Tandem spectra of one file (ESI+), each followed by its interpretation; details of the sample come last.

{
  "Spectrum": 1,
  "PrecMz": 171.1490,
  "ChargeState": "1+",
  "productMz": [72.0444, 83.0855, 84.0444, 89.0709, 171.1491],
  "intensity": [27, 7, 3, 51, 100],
  "label": ["C3H6NO+ (loss of C6H13N)", "C6H11+ (loss of C3H8N2O)", "C4H6NO+ (loss of C5H13N)", "C3H9N2O+ (loss of C6H10)", "C9H19N2O+ (precursor)"]
}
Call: Likely formula C9H18N2O ([M+H]+, ion C9H19N2O+). Confidence 0.90. RT 185 s.
Ranked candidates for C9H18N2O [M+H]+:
- 0.28 3-Cyclohexyl-1,1-dimethylurea, CN(C)C(=O)NC1CCCCC1
- 0.72 none of these

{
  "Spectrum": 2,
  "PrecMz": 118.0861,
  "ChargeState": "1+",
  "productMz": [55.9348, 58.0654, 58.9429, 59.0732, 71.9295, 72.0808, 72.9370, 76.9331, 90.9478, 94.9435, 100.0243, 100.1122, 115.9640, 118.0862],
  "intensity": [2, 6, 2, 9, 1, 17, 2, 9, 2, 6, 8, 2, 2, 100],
  "label": ["", "C3H8N+ (loss of C2H4O2)", "", "", "", "C4H10N+ (loss of CH2O2)", "", "", "", "", "", "", "", "C5H12NO2+ (precursor)"]
}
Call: The ion is C5H12NO2+. Likely class: Carboxylic acids and derivatives. Confidence 1.00. RT 191 s.

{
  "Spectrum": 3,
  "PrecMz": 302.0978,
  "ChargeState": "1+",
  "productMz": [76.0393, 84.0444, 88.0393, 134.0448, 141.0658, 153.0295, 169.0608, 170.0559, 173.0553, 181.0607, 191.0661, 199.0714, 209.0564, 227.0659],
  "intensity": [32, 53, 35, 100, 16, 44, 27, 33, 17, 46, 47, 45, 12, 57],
  "label": ["C2H6NO2+", "C4H6NO+", "C3H6NO2+", "C4H8NO4+", "C6H9N2O2+", "C6H5N2O3+", "C7H9N2O3+", "C6H8N3O3+", "C6H9N2O4+", "C8H9N2O3+", "C6H11N2O5+", "C8H11N2O4+", "C9H9N2O4+ (loss of C2H7NO3)", "C9H11N2O5+ (loss of C2H5NO2)"]
}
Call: Likely formula C11H15N3O7 ([M+H]+, ion C11H16N3O7+). Confidence 0.93. RT 211 s.
Ranked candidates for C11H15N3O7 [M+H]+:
- 0.15 O=C(O)CC(NC(=O)CNC(=O)C1CCC(=O)N1)C(=O)O (in silico)
- 0.85 none of these

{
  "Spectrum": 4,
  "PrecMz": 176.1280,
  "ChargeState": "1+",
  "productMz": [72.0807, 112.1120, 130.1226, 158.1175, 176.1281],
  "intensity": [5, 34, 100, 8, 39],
  "label": ["C4H10N+", "C7H14N+ (loss of CH2O2 + H2O)", "C7H16NO+ (loss of CH2O2)", "C8H16NO2+ (loss of H2O)", "C8H18NO3+ (precursor)"]
}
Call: Likely formula C8H17NO3 ([M+H]+, ion C8H18NO3+). Likely class: Carboxylic acids and derivatives. Confidence 1.00. RT 194 s.
Ranked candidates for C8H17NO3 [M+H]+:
- 0.29 2-(1-hydroxypropan-2-ylamino)-3-methylbutanoic acid, CC(CO)NC(C(=O)O)C(C)C
- 0.71 none of these

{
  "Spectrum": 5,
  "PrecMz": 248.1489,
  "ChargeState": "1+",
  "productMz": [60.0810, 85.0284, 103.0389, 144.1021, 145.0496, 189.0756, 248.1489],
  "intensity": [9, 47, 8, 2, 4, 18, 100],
  "label": ["C3H10N+", "C4H5O2+", "C4H7O3+", "C7H14NO2+", "", "C8H13O5+ (loss of C3H9N)", "C11H22NO5+ (precursor)"]
}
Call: C11H21NO5, seen as [M+H]+: CAR 4:0;O. Belongs to acylcarnitine. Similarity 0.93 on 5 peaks. RT 217 s.

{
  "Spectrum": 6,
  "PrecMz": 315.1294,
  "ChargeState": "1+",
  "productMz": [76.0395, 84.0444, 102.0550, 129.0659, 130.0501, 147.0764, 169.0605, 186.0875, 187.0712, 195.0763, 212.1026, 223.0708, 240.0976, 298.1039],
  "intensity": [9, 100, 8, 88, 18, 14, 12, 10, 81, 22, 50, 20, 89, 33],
  "label": ["C2H6NO2+", "C4H6NO+", "C4H8NO2+", "C5H9N2O2+", "C5H8NO3+", "C5H11N2O3+", "C7H9N2O3+", "C7H12N3O3+", "C7H11N2O4+", "C9H11N2O3+", "C9H14N3O3+", "C10H11N2O4+ (loss of C2H8N2O2)", "C10H14N3O4+ (loss of C2H5NO2)", "C12H16N3O6+ (loss of NH3)"]
}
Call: Likely formula C12H18N4O6 ([M+H]+, ion C12H19N4O6+). Confidence 0.91. RT 212 s.
Ranked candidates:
- 0.09 NC(=O)CCC(NC(=O)C1CCC(=O)N1)C(=O)NCC(=O)O as [M+H]+ (in silico)
- 0.07 Glu-Gln-Gly, NC(=O)CCC(NC(=O)C(N)CCC(=O)O)C(=O)NCC(=O)O as [M+H-H2O]+
- 0.84 none of these

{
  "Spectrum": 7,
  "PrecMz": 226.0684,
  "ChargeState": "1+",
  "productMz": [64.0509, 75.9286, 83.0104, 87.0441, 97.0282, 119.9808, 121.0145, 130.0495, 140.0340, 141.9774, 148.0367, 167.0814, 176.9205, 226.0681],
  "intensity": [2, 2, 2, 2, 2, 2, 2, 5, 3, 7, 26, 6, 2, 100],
  "label": ["", "", "C2H4NaO2+", "C4H7O2+", "C5H5O2+", "", "", "C5H8NO3+ (loss of C3H5NaO2)", "C6H6NO3+ (loss of C2H7NaO2)", "", "C6H7NNaO2+ (loss of C2H6O3)", "", "", "C8H13NNaO5+ (precursor)"]
}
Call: The ion is C8H13NNaO5+. This ion alone may not settle the call. Confidence 0.98. RT 213 s.

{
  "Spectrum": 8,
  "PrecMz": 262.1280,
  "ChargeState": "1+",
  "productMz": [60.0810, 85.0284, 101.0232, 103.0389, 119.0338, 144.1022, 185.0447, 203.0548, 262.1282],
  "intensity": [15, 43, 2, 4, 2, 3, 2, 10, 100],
  "label": ["C3H10N+", "C4H5O2+", "C4H5O3+", "C4H7O3+", "", "C7H14NO2+", "C8H9O5+ (loss of C3H11NO)", "C8H11O6+ (loss of C3H9N)", "C11H20NO6+ (precursor)"]
}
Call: Lipid CAR 4:1;O2 (C11H19NO6, [M+H]+), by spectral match. Belongs to acylcarnitine. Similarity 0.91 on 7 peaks. RT 220 s.

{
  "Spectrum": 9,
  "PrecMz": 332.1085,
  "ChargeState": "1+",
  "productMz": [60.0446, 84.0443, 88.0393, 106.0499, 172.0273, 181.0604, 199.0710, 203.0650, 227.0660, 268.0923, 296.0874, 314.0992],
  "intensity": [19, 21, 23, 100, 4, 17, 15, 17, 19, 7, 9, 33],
  "label": ["C2H6NO+", "C4H6NO+", "C3H6NO2+", "C3H8NO3+", "", "C8H9N2O3+", "C8H11N2O4+", "", "C9H11N2O5+", "C11H14N3O5+ (loss of CH2O2 + H2O)", "C12H14N3O6+ (loss of 2 H2O)", "C12H16N3O7+ (loss of H2O)"]
}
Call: Likely formula C12H17N3O8 ([M+H]+, ion C12H18N3O8+). Confidence 0.86. RT 188 s.
Ranked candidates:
- 0.08 Glu-Asp-Ser, NC(CCC(=O)O)C(=O)NC(CC(=O)O)C(=O)NC(CO)C(=O)O as [M+H-H2O]+
- 0.05 O=C(O)CC(NC(=O)C1CCC(=O)N1)C(=O)NC(CO)C(=O)O as [M+H]+ (in silico)
- 0.87 none of these

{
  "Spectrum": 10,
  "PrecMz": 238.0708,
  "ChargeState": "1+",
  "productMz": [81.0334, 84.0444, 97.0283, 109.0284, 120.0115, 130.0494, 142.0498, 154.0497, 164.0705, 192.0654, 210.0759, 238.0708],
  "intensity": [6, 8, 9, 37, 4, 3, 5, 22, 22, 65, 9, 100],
  "label": ["C5H5O+", "C4H6NO+", "C5H5O2+", "C6H5O2+", "", "C5H8NO3+", "C6H8NO3+ (loss of C5H4O2)", "C7H8NO3+ (loss of C4H4O2)", "C9H10NO2+ (loss of C2H2O3)", "C10H10NO3+ (loss of CH2O2)", "C10H12NO4+ (loss of CO)", "C11H12NO5+ (precursor)"]
}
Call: The ion is C11H12NO5+. Confidence 1.00. RT 194 s.

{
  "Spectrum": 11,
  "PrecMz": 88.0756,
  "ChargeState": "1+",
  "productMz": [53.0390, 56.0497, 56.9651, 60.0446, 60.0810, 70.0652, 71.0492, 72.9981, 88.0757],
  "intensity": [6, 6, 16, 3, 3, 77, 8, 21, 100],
  "label": ["C4H5+ (loss of H2O + NH3)", "C3H6N+ (loss of CH4O)", "", "C2H6NO+ (loss of C2H4)", "C3H10N+ (loss of CO)", "C4H8N+ (loss of H2O)", "C4H7O+ (loss of NH3)", "", "C4H10NO+ (precursor)"]
}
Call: Likely formula C4H9NO ([M+H]+, ion C4H10NO+). Confidence 0.94. RT 216 s.
Ranked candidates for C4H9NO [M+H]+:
- 0.09 3-iminobutan-2-ol, CC(=N)C(C)O
- 0.08 4-iminobutan-2-ol, CC(O)CC=N
- 0.05 4-iminobutan-1-ol, N=CCCCO
- 0.78 none of these

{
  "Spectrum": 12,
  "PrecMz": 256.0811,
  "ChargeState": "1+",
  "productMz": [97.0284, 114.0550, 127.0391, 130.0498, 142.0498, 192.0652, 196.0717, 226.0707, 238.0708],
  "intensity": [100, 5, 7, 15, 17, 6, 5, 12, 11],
  "label": ["C5H5O2+", "C5H8NO2+", "C6H7O3+", "C5H8NO3+", "C6H8NO3+", "C10H10NO3+ (loss of CH2O2 + H2O)", "", "C10H12NO5+ (loss of CH2O)", "C11H12NO5+ (loss of H2O)"]
}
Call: The ion is C11H14NO6+. Likely class: Carboxylic acids and derivatives. Confidence 0.99. RT 188 s.

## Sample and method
Species: Homo sapiens
Run details: method: LC-MS/MS positive, data-dependent MS2 setting IE0; material: meconium
Title: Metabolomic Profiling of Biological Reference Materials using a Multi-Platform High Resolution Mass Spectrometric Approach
